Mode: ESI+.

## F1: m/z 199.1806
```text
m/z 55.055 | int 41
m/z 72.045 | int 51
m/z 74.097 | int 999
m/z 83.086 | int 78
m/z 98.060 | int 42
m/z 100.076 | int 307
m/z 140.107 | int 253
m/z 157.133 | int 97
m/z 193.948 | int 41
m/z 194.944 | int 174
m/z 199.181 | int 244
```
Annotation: Likely formula C11H22N2O ([M+H]+, ion C11H23N2O+). Class: Organic carbonic acids and derivatives. Retention 3.7 min.
Ranked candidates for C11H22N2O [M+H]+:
  3-cyclohexyl-1,1-diethylurea, CCN(CC)C(=O)NC1CCCCC1: 0.20
  something else: 0.80
Peak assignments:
  55.055 C4H7+
  72.045 C3H6NO+
  74.097 C4H12N+
  83.086 C6H11+
  98.060 C5H8NO+
  100.076 C5H10NO+
  140.107 C8H14NO+
  157.133 C8H17N2O+
  199.181 C11H23N2O+ (precursor)

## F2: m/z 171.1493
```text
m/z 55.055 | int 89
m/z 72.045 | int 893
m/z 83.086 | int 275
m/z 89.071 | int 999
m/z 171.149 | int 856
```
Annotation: Likely formula C9H18N2O ([M+H]+, ion C9H19N2O+). Retention 3.8 min.
Ranked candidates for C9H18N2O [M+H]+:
  3-Cyclohexyl-1,1-dimethylurea, CN(C)C(=O)NC1CCCCC1: 0.28
  something else: 0.72
Peak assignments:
  55.055 C4H7+
  72.045 C3H6NO+
  83.086 C6H11+
  89.071 C3H9N2O+
  171.149 C9H19N2O+ (precursor)

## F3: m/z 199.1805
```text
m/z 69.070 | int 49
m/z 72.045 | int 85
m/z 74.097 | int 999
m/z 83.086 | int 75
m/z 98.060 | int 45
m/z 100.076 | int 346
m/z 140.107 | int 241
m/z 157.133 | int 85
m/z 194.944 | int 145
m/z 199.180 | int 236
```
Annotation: Likely formula C11H22N2O ([M+H]+, ion C11H23N2O+). Class: Organic carbonic acids and derivatives. Retention 3.8 min.
Ranked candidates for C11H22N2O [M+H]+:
  3-cyclohexyl-1,1-diethylurea, CCN(CC)C(=O)NC1CCCCC1: 0.20
  something else: 0.80
Peak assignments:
  69.070 C5H9+
  72.045 C3H6NO+
  74.097 C4H12N+
  83.086 C6H11+
  98.060 C5H8NO+
  100.076 C5H10NO+
  140.107 C8H14NO+
  157.133 C8H17N2O+
  199.180 C11H23N2O+ (precursor)

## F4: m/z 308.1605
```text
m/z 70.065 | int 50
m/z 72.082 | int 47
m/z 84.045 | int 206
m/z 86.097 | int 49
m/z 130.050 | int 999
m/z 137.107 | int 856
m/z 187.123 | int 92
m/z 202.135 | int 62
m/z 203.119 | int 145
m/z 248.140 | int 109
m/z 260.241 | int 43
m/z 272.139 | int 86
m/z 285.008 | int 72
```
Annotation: Likely formula C15H21N3O4 ([M+H]+, ion C15H22N3O4+). Class: Carboxylic acids and derivatives. Retention 3.8 min.
Peak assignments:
  70.065 C4H8N+
  84.045 C4H6NO+
  86.097 C5H12N+
  130.050 C5H8NO3+
  137.107 C8H13N2+
  187.123 C12H15N2+
  202.135 C12H16N3+
  203.119 C12H15N2O+
  248.140 C13H18N3O2+

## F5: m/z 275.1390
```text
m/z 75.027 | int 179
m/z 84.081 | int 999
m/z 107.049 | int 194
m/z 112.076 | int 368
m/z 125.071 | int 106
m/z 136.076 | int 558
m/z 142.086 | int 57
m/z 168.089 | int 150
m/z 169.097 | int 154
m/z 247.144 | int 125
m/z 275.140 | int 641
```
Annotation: Ion formula C15H19N2O3+; adduct and structure open. Retention 3.9 min.
Peak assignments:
  84.081 C5H10N+
  107.049 C7H7O+
  112.076 C6H10NO+
  125.071 C6H9N2O+
  136.076 C8H10NO+
  142.086 C7H12NO2+
  168.089 C8H12N2O2+•
  169.097 C8H13N2O2+
  247.144 C14H19N2O2+
  275.140 C15H19N2O3+ (precursor)

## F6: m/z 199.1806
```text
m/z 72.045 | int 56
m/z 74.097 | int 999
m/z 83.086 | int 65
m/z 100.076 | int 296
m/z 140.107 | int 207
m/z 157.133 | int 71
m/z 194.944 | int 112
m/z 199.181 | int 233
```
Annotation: Likely formula C11H22N2O ([M+H]+, ion C11H23N2O+). Class: Organic carbonic acids and derivatives. Retention 3.9 min.
Ranked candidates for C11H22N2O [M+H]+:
  3-cyclohexyl-1,1-diethylurea, CCN(CC)C(=O)NC1CCCCC1: 0.20
  something else: 0.80
Peak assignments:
  72.045 C3H6NO+
  74.097 C4H12N+
  83.086 C6H11+
  100.076 C5H10NO+
  140.107 C8H14NO+
  157.133 C8H17N2O+
  199.181 C11H23N2O+ (precursor)

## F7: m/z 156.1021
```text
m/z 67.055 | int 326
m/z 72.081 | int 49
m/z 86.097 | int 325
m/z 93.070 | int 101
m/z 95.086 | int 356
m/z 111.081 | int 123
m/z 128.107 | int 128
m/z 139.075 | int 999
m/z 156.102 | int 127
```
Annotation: Ion formula C8H14NO2+; adduct and structure open. Retention 4.0 min.
Peak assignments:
  67.055 C5H7+
  93.070 C7H9+
  95.086 C7H11+
  111.081 C7H11O+
  139.075 C8H11O2+
  156.102 C8H14NO2+ (precursor)

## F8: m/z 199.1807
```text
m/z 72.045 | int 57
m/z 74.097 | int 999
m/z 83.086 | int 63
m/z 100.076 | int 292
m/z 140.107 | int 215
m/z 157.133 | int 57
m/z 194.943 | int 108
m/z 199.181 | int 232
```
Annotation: Likely formula C11H22N2O ([M+H]+, ion C11H23N2O+). Class: Organic carbonic acids and derivatives. Retention 4.0 min.
Ranked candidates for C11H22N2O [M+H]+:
  3-cyclohexyl-1,1-diethylurea, CCN(CC)C(=O)NC1CCCCC1: 0.20
  something else: 0.80
Peak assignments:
  72.045 C3H6NO+
  74.097 C4H12N+
  83.086 C6H11+
  100.076 C5H10NO+
  140.107 C8H14NO+
  157.133 C8H17N2O+
  199.181 C11H23N2O+ (precursor)

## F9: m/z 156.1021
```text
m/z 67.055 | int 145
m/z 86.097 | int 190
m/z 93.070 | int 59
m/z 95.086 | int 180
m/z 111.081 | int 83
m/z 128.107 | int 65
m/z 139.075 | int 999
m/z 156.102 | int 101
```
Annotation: Ion formula C8H14NO2+; adduct and structure open. Retention 4.0 min.
Peak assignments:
  67.055 C5H7+
  93.070 C7H9+
  95.086 C7H11+
  111.081 C7H11O+
  139.075 C8H11O2+
  156.102 C8H14NO2+ (precursor)

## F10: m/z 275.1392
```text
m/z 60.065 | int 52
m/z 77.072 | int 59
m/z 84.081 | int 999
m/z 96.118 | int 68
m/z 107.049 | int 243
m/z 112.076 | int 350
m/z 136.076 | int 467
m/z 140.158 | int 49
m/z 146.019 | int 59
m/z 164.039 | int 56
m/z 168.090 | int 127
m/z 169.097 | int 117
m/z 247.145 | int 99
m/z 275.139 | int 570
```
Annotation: Likely formula C15H18N2O3 ([M+H]+, ion C15H19N2O3+). Retention 4.1 min.
Ranked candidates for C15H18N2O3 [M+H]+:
  O=C1NC(Cc2ccc(O)cc2)C(=O)N2CCCCC12: 0.47
  something else: 0.53
Peak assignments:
  77.072 C2H9N2O+
  84.081 C5H10N+
  107.049 C7H7O+
  112.076 C6H10NO+
  136.076 C8H10NO+
  168.090 C8H12N2O2+•
  169.097 C8H13N2O2+
  247.145 C14H19N2O2+
  275.139 C15H19N2O3+ (precursor)

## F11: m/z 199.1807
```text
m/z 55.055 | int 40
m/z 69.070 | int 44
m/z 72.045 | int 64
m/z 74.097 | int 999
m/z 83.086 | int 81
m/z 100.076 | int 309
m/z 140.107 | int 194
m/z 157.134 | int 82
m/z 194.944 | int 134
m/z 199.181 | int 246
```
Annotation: Likely formula C11H22N2O ([M+H]+, ion C11H23N2O+). Class: Organic carbonic acids and derivatives. Retention 4.1 min.
Ranked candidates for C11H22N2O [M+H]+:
  3-cyclohexyl-1,1-diethylurea, CCN(CC)C(=O)NC1CCCCC1: 0.20
  something else: 0.80
Peak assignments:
  55.055 C4H7+
  69.070 C5H9+
  72.045 C3H6NO+
  74.097 C4H12N+
  83.086 C6H11+
  100.076 C5H10NO+
  140.107 C8H14NO+
  157.134 C8H17N2O+
  199.181 C11H23N2O+ (precursor)

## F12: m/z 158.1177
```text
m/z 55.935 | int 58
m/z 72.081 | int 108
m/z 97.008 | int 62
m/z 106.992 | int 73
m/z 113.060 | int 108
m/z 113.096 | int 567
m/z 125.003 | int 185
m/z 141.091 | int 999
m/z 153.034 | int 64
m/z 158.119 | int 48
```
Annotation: Ion formula C8H16NO2+; adduct and structure open. Retention 4.1 min.
Peak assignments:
  72.081 C4H10N+
  113.060 C6H9O2+
  113.096 C7H13O+
  141.091 C8H13O2+
  158.119 C8H16NO2+ (precursor)

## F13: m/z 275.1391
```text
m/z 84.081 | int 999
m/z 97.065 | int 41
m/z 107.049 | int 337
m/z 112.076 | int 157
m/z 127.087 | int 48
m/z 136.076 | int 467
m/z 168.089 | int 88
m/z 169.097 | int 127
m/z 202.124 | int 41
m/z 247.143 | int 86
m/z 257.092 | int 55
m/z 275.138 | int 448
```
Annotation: Ion formula C15H19N2O3+; adduct and structure open. Retention 4.2 min.
Peak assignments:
  84.081 C5H10N+
  97.065 C6H9O+
  107.049 C7H7O+
  112.076 C6H10NO+
  127.087 C6H11N2O+
  136.076 C8H10NO+
  169.097 C8H13N2O2+
  275.138 C15H19N2O3+ (precursor)

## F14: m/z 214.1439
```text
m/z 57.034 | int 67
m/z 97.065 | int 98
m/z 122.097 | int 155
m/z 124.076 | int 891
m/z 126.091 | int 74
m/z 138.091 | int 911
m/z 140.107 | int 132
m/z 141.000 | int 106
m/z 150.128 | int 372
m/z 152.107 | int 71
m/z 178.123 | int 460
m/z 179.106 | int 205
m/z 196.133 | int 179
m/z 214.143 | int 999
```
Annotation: Ion formula C11H20NO3+; adduct and structure open. Retention 4.2 min.
Peak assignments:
  57.034 C3H5O+
  97.065 C6H9O+
  122.097 C8H12N+
  124.076 C7H10NO+
  126.091 C7H12NO+
  138.091 C8H12NO+
  140.107 C8H14NO+
  150.128 C10H16N+
  152.107 C9H14NO+
  178.123 C11H16NO+
  179.106 C11H15O2+
  196.133 C11H18NO2+
  214.143 C11H20NO3+ (precursor)

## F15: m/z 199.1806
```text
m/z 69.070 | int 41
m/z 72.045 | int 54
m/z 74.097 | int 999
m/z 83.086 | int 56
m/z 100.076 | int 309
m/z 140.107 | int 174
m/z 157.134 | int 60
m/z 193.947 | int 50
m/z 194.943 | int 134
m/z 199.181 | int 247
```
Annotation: Likely formula C11H22N2O ([M+H]+, ion C11H23N2O+). Class: Organic carbonic acids and derivatives. Retention 4.2 min.
Ranked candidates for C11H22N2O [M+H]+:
  3-cyclohexyl-1,1-diethylurea, CCN(CC)C(=O)NC1CCCCC1: 0.20
  something else: 0.80
Peak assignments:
  69.070 C5H9+
  72.045 C3H6NO+
  74.097 C4H12N+
  83.086 C6H11+
  100.076 C5H10NO+
  140.107 C8H14NO+
  157.134 C8H17N2O+
  199.181 C11H23N2O+ (precursor)

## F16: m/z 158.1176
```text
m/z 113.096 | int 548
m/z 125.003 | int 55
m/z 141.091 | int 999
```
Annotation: Ion formula C8H16NO2+; adduct and structure open. Retention 4.2 min.
Peak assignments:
  113.096 C7H13O+
  141.091 C8H13O2+

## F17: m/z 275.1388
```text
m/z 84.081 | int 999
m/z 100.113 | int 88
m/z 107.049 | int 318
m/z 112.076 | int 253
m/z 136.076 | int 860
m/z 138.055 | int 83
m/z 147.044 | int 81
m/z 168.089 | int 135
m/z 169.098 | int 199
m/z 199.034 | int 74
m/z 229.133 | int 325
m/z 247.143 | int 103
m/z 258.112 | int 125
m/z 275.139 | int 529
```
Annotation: Likely formula C15H18N2O3 ([M+H]+, ion C15H19N2O3+). Retention 4.3 min.
Ranked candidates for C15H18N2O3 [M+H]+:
  O=C1NC(Cc2ccc(O)cc2)C(=O)N2CCCCC12: 0.47
  something else: 0.53
Peak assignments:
  84.081 C5H10N+
  100.113 C6H14N+
  107.049 C7H7O+
  112.076 C6H10NO+
  136.076 C8H10NO+
  138.055 C7H8NO2+
  147.044 C9H7O2+
  168.089 C8H12N2O2+•
  169.098 C8H13N2O2+
  229.133 C14H17N2O+
  275.139 C15H19N2O3+ (precursor)

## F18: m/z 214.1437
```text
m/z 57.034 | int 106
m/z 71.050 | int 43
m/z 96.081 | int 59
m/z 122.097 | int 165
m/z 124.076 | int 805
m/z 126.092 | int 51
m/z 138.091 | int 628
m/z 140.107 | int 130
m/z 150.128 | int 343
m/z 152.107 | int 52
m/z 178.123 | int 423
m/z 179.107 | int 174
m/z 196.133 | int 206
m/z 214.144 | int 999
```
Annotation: Ion formula C11H20NO3+; adduct and structure open. Retention 4.3 min.
Peak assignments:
  57.034 C3H5O+
  71.050 C4H7O+
  96.081 C6H10N+
  122.097 C8H12N+
  124.076 C7H10NO+
  126.092 C7H12NO+
  138.091 C8H12NO+
  140.107 C8H14NO+
  150.128 C10H16N+
  152.107 C9H14NO+
  178.123 C11H16NO+
  179.107 C11H15O2+
  196.133 C11H18NO2+
  214.144 C11H20NO3+ (precursor)

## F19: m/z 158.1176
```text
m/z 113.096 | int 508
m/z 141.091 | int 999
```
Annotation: Ion formula C8H16NO2+; adduct and structure open. Retention 4.3 min.
Peak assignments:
  113.096 C7H13O+
  141.091 C8H13O2+

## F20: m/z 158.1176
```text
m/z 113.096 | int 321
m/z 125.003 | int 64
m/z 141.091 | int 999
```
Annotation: Ion formula C8H16NO2+; adduct and structure open. Retention 4.5 min.
Peak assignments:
  113.096 C7H13O+
  141.091 C8H13O2+

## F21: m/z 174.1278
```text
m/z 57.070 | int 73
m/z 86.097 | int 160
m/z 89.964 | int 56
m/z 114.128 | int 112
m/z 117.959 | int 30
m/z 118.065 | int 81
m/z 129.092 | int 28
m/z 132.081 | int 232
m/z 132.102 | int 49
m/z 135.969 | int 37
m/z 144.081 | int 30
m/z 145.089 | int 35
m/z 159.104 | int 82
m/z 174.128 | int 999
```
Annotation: Likely formula C12H15N ([M+H]+, ion C12H16N+). Retention 4.5 min.
Ranked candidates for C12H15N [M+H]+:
  2,2,4-Trimethyl-1,2-dihydroquinoline, CC1=CC(C)(C)Nc2ccccc21: 0.29
  something else: 0.71
Peak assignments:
  57.070 C4H9+
  86.097 C5H12N+
  118.065 C8H8N+
  132.081 C9H10N+
  144.081 C10H10N+
  145.089 C10H11N+•
  159.104 C11H13N+•
  174.128 C12H16N+ (precursor)

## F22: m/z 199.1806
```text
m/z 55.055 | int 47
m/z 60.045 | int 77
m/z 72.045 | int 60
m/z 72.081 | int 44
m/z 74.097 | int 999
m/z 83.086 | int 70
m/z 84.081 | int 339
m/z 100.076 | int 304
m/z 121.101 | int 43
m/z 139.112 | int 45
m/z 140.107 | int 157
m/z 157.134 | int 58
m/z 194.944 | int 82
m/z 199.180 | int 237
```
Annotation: Likely formula C11H22N2O ([M+H]+, ion C11H23N2O+). Class: Organic carbonic acids and derivatives. Retention 4.5 min.
Ranked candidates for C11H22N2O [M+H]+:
  3-cyclohexyl-1,1-diethylurea, CCN(CC)C(=O)NC1CCCCC1: 0.20
  something else: 0.80
Peak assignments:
  55.055 C4H7+
  60.045 C2H6NO+
  72.045 C3H6NO+
  72.081 C4H10N+
  74.097 C4H12N+
  83.086 C6H11+
  84.081 C5H10N+
  100.076 C5H10NO+
  121.101 C9H13+
  139.112 C9H15O+
  140.107 C8H14NO+
  157.134 C8H17N2O+
  199.180 C11H23N2O+ (precursor)

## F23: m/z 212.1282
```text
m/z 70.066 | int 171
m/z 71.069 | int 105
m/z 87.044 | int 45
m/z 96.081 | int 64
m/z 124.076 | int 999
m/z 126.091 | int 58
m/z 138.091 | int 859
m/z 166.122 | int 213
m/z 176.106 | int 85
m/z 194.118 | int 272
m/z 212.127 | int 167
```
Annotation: Ion formula C11H18NO3+; adduct and structure open. Retention 4.5 min.
Peak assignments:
  70.066 C4H8N+
  87.044 C4H7O2+
  96.081 C6H10N+
  124.076 C7H10NO+
  126.091 C7H12NO+
  138.091 C8H12NO+
  166.122 C10H16NO+
  194.118 C11H16NO2+
  212.127 C11H18NO3+ (precursor)

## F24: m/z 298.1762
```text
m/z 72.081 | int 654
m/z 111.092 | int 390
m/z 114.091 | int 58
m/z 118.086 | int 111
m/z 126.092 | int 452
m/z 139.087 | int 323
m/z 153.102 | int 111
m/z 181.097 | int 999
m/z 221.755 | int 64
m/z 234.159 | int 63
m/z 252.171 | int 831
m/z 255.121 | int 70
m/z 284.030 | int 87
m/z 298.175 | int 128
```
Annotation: Likely formula C14H23N3O4 ([M+H]+, ion C14H24N3O4+). Class: Carboxylic acids and derivatives. Retention 4.6 min.
Peak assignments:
  72.081 C4H10N+
  111.092 C6H11N2+
  114.091 C6H12NO+
  118.086 C5H12NO2+
  126.092 C7H12NO+
  139.087 C7H11N2O+
  153.102 C8H13N2O+
  181.097 C9H13N2O2+
  252.171 C13H22N3O2+
  298.175 C14H24N3O4+ (precursor)

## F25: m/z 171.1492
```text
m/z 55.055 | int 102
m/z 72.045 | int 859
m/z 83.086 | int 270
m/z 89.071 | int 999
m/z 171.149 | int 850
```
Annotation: Likely formula C9H18N2O ([M+H]+, ion C9H19N2O+). Retention 4.6 min.
Ranked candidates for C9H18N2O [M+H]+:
  3-Cyclohexyl-1,1-dimethylurea, CN(C)C(=O)NC1CCCCC1: 0.28
  something else: 0.72
Peak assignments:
  55.055 C4H7+
  72.045 C3H6NO+
  83.086 C6H11+
  89.071 C3H9N2O+
  171.149 C9H19N2O+ (precursor)

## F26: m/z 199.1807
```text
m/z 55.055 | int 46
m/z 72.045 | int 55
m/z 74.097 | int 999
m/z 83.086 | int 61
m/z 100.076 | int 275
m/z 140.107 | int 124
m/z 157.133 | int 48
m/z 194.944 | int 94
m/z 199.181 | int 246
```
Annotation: Likely formula C11H22N2O ([M+H]+, ion C11H23N2O+). Class: Organic carbonic acids and derivatives. Retention 4.6 min.
Ranked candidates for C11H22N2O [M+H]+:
  3-cyclohexyl-1,1-diethylurea, CCN(CC)C(=O)NC1CCCCC1: 0.20
  something else: 0.80
Peak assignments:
  55.055 C4H7+
  72.045 C3H6NO+
  74.097 C4H12N+
  83.086 C6H11+
  100.076 C5H10NO+
  140.107 C8H14NO+
  157.133 C8H17N2O+
  199.181 C11H23N2O+ (precursor)

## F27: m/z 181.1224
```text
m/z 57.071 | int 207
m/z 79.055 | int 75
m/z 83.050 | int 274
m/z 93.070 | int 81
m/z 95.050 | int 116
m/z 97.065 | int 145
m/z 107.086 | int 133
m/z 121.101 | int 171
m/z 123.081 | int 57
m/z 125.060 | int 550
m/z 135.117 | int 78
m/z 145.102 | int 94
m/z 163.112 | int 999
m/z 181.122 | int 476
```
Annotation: Likely formula C11H16O2 ([M+H]+, ion C11H17O2+). Retention 4.7 min.
Ranked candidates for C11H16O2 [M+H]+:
  3-methyl-1-(7-oxabicyclo[2.2.1]heptan-2-yl)but-2-en-1-one, CC(C)=CC(=O)C1CC2CCC1O2: 0.09
  2,2-dimethyl-5,6,7,8-tetrahydro-3H-chromen-4-one, CC1(C)CC(=O)C2=C(CCCC2)O1: 0.06
  CC(C)=CC(=O)CC1CCCC1=O (in silico): 0.03
  something else: 0.82
Peak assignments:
  57.071 C4H9+
  79.055 C6H7+
  83.050 C5H7O+
  93.070 C7H9+
  95.050 C6H7O+
  97.065 C6H9O+
  107.086 C8H11+
  121.101 C9H13+
  123.081 C8H11O+
  125.060 C7H9O2+
  135.117 C10H15+
  145.102 C11H13+
  163.112 C11H15O+
  181.122 C11H17O2+ (precursor)

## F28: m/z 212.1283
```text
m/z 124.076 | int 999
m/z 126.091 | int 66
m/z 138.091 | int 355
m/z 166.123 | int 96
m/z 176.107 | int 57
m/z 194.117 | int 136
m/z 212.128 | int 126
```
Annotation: Ion formula C11H18NO3+; adduct and structure open. Retention 4.7 min.
Peak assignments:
  124.076 C7H10NO+
  126.091 C7H12NO+
  138.091 C8H12NO+
  166.123 C10H16NO+
  176.107 C11H14NO+
  194.117 C11H16NO2+
  212.128 C11H18NO3+ (precursor)

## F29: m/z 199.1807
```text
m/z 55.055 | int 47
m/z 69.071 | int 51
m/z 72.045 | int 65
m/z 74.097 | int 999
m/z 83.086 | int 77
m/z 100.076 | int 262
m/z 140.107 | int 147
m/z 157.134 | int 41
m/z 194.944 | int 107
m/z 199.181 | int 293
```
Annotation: Likely formula C11H22N2O ([M+H]+, ion C11H23N2O+). Class: Organic carbonic acids and derivatives. Retention 4.7 min.
Ranked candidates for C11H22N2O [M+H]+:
  3-cyclohexyl-1,1-diethylurea, CCN(CC)C(=O)NC1CCCCC1: 0.20
  something else: 0.80
Peak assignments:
  55.055 C4H7+
  69.071 C5H9+
  72.045 C3H6NO+
  74.097 C4H12N+
  83.086 C6H11+
  100.076 C5H10NO+
  140.107 C8H14NO+
  157.134 C8H17N2O+
  199.181 C11H23N2O+ (precursor)

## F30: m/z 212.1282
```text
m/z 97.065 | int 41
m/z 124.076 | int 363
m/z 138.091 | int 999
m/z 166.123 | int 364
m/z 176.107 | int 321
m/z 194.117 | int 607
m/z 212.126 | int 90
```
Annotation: Ion formula C11H18NO3+; adduct and structure open. Retention 4.8 min.
Peak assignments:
  97.065 C6H9O+
  124.076 C7H10NO+
  138.091 C8H12NO+
  166.123 C10H16NO+
  176.107 C11H14NO+
  194.117 C11H16NO2+
  212.126 C11H18NO3+ (precursor)

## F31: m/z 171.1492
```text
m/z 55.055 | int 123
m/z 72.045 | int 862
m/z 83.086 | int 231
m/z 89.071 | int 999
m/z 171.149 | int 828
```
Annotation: Likely formula C9H18N2O ([M+H]+, ion C9H19N2O+). Retention 4.8 min.
Ranked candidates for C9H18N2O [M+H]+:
  3-Cyclohexyl-1,1-dimethylurea, CN(C)C(=O)NC1CCCCC1: 0.28
  something else: 0.72
Peak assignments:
  55.055 C4H7+
  72.045 C3H6NO+
  83.086 C6H11+
  89.071 C3H9N2O+
  171.149 C9H19N2O+ (precursor)

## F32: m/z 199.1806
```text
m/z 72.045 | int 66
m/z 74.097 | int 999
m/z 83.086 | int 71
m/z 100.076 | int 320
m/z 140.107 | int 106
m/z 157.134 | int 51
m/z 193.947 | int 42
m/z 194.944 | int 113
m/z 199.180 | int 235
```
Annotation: Likely formula C11H22N2O ([M+H]+, ion C11H23N2O+). Class: Organic carbonic acids and derivatives. Retention 4.8 min.
Ranked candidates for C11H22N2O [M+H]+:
  3-cyclohexyl-1,1-diethylurea, CCN(CC)C(=O)NC1CCCCC1: 0.20
  something else: 0.80
Peak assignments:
  72.045 C3H6NO+
  74.097 C4H12N+
  83.086 C6H11+
  100.076 C5H10NO+
  140.107 C8H14NO+
  157.134 C8H17N2O+
  199.180 C11H23N2O+ (precursor)

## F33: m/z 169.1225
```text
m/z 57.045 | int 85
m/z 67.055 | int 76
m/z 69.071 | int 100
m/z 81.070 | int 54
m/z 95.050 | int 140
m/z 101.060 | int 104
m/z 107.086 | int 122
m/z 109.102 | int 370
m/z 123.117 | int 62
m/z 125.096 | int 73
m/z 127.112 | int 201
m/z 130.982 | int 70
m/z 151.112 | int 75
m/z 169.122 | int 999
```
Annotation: Likely formula C10H16O2 ([M+H]+, ion C10H17O2+). Retention 4.9 min.
Peak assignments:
  67.055 C5H7+
  69.071 C5H9+
  81.070 C6H9+
  95.050 C6H7O+
  101.060 C5H9O2+
  107.086 C8H11+
  109.102 C8H13+
  123.117 C9H15+
  125.096 C8H13O+
  127.112 C8H15O+
  151.112 C10H15O+
  169.122 C10H17O2+ (precursor)

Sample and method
Source: Nostoc punctiforme PCC 73102
Mass spectrometer: Q Exactive HF
Study design: A panel of cyanobacterial strains was grown and sampled as culture supernatant (solid-phase extracted) and as cell pellet extract for non-targeted LC-MS/MS metabolomics. The study supports a native metabolomics screen for chymotrypsin-binding protease inhibitors. Blanks, a medium control and a QC are included.
Extract: solid-phase extraction of supernatant
Material: culture supernatant (SPE)
Method: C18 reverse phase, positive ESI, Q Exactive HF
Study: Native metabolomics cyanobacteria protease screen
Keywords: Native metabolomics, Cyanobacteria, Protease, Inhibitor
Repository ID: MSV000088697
